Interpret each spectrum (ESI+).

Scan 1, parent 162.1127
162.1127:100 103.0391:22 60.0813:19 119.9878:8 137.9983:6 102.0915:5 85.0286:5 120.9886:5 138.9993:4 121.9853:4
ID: The ion is C7H16NO3+. It comes off at 16 s.
Annotated peaks: 162.1127: C7H16NO3+ (precursor); 103.0391: C4H7O3+ (loss of C3H9N); 102.0915: C5H12NO+ (loss of C2H4O2); 85.0286: C4H5O2+ (loss of C3H11NO); 60.0813: C3H10N+

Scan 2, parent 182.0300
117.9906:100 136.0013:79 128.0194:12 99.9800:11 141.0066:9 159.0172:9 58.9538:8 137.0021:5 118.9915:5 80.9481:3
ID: Not annotated. It comes off at 17 s.

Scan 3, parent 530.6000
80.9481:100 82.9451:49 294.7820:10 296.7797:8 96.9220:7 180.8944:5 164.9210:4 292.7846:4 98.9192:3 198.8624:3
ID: Not annotated. It comes off at 18 s.

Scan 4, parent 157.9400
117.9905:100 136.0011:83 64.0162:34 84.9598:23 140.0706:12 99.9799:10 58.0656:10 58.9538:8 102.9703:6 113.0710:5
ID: No confident match or formula. It comes off at 19 s.

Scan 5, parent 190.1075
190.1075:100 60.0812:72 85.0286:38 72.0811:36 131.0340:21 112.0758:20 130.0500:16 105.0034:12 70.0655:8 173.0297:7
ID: The ion is C8H16NO4+. It comes off at 19 s.
Annotated peaks: 190.1075: C8H16NO4+ (precursor); 131.0340: C5H7O4+ (loss of C3H9N); 130.0500: C5H8NO3+ (loss of C3H8O); 112.0758: C6H10NO+ (loss of C2H6O3); 85.0286: C4H5O2+; 72.0811: C4H10N+; 70.0655: C4H8N+; 60.0812: C3H10N+

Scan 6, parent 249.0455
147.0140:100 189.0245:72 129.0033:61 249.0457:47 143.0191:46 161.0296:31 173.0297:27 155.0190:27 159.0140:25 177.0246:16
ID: No confident match or formula. It comes off at 20 s.

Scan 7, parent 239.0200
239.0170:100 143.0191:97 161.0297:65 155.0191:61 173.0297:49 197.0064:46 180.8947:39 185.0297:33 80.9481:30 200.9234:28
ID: Unknown. It comes off at 20 s.

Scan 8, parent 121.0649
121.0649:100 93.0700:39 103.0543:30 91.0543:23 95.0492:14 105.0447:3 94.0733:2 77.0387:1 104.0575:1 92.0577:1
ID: The ion is C8H9O+. It comes off at 22 s.
Annotated peaks: 121.0649: C8H9O+ (precursor); 103.0543: C8H7+ (loss of H2O); 95.0492: C6H7O+ (loss of C2H2); 93.0700: C7H9+ (loss of CO); 91.0543: C7H7+ (loss of CH2O)

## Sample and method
Source given for the study: environmental samples
Acquired on: Q Exactive
Preparation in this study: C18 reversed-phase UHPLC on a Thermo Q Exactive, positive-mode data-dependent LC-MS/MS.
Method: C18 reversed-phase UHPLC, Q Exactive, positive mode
Title: EMP 500 Metabolomics
Keywords: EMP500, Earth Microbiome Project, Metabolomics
